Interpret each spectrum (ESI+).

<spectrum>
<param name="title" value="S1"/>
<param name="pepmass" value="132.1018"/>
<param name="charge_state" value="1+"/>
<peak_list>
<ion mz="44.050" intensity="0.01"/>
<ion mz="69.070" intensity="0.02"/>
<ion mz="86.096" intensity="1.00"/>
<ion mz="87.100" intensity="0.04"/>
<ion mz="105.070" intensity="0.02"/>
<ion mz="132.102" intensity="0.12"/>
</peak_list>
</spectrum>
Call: Likely formula C6H13NO2 ([M+H]+, ion C6H14NO2+). Eluted at 3.3 min. CE 30.
Candidates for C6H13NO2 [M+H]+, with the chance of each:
  Leucine, CC(C)CC(N)C(=O)O (28%)
  Isoleucine, CCC(C)C(N)C(=O)O (8%)
  not listed (64%)

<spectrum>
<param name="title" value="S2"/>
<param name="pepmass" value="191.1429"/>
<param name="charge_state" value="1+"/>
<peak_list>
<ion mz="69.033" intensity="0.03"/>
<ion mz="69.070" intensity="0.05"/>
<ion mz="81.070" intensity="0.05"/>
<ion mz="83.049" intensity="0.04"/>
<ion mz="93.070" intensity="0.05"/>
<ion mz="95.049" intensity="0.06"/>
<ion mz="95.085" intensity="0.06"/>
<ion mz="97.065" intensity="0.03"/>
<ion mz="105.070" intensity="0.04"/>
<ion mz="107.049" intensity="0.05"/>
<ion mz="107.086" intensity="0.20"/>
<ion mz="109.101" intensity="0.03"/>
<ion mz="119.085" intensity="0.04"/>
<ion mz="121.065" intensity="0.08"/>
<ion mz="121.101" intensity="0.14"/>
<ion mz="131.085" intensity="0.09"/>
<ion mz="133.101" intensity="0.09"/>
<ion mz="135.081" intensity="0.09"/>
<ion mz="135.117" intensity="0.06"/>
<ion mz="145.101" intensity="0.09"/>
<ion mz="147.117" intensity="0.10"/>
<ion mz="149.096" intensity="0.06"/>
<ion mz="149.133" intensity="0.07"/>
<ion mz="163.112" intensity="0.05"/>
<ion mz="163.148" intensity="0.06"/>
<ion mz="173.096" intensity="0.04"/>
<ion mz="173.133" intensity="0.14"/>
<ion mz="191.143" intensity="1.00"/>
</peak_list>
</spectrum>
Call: Fragments: 173.133 C13H17+, 147.117 C11H15+, 121.101 C9H13+, 107.086 C8H11+. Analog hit: Dihydrojasmonic Acid | CCCCCC1C(=O)CCC1CC(=O)O | [M+H-2H2O]+ | delta +14.0157 | +CH2. Ion formula C13H19O+. Probably one more CH2 (methylated form or homolog); the site is not known. The scaffold is a hypothesis. Eluted at 3.4 min. CE 30.

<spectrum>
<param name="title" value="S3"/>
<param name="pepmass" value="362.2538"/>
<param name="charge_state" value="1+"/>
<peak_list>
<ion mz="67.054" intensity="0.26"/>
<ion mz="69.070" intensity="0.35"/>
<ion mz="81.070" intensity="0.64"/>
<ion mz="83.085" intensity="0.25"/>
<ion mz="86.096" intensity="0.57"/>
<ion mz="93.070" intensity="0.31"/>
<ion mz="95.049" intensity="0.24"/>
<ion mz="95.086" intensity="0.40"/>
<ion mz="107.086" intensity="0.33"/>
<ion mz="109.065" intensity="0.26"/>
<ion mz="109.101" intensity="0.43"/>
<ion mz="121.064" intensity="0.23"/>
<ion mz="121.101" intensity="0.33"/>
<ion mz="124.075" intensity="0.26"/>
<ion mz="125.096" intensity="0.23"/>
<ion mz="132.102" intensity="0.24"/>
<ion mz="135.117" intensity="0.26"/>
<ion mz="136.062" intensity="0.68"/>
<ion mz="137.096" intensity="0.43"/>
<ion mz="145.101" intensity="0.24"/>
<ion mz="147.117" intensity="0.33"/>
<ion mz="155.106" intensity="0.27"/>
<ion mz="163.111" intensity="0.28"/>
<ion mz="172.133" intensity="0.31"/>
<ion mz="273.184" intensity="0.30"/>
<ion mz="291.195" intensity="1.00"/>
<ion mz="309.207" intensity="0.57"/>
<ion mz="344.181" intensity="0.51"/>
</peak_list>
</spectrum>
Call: Main product ions: 291.195 C18H27O3+, 137.096 C9H13O+, 109.101 C8H13+, 81.070 C6H9+. The ion is C18H36NO6+. Eluted at 3.3 min. CE 30.

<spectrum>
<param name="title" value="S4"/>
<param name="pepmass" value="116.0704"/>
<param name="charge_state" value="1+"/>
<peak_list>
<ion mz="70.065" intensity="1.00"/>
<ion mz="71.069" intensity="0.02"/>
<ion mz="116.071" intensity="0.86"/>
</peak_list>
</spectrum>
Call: Proline, O=C(O)C1CCCN1; C5H9NO2, [M+H]+. No standard was run. Eluted at 3.4 min. CE 30.
Candidates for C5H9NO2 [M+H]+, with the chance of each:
  Proline, O=C(O)C1CCCN1 (92%)
  not listed (8%)

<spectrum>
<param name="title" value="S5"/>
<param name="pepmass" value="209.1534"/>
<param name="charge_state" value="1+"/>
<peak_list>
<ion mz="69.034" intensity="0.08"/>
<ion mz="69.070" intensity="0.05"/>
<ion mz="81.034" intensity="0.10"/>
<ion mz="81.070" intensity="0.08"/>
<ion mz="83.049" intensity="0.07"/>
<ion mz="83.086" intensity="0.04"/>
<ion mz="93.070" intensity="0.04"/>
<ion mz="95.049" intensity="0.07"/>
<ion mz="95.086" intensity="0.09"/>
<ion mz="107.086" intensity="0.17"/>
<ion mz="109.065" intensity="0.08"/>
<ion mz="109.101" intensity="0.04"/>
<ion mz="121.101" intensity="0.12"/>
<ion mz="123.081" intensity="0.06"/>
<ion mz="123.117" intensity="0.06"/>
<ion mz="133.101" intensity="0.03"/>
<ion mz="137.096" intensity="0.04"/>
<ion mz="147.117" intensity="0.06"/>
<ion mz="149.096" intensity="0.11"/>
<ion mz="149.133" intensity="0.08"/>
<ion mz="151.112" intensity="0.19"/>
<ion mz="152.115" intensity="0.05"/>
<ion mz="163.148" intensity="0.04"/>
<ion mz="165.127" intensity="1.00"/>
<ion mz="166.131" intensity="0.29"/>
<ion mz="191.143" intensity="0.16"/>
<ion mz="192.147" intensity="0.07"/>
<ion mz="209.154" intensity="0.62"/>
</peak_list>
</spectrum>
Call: Fragments: 191.143 C13H19O+, 165.127 C11H17O+, 151.112 C10H15O+, 107.086 C8H11+. The ion is C13H21O2+. Eluted at 3.4 min. CE 30.

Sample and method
Sample origin: Medicago sativa (alfalfa silage)
Instrument: Thermo Orbitrap Exploris 120
Run details: material: alfalfa silage; treatment: Lactiplantibacillus plantarum BX62 inoculation; method: positive mode; sample source: BX62 Silage; factor: BX62 inoculation; chromatography: Reversed phase; Phenomenex Kinetex HILIC (50 x 2.1 mm, 2.6 μm)
Study: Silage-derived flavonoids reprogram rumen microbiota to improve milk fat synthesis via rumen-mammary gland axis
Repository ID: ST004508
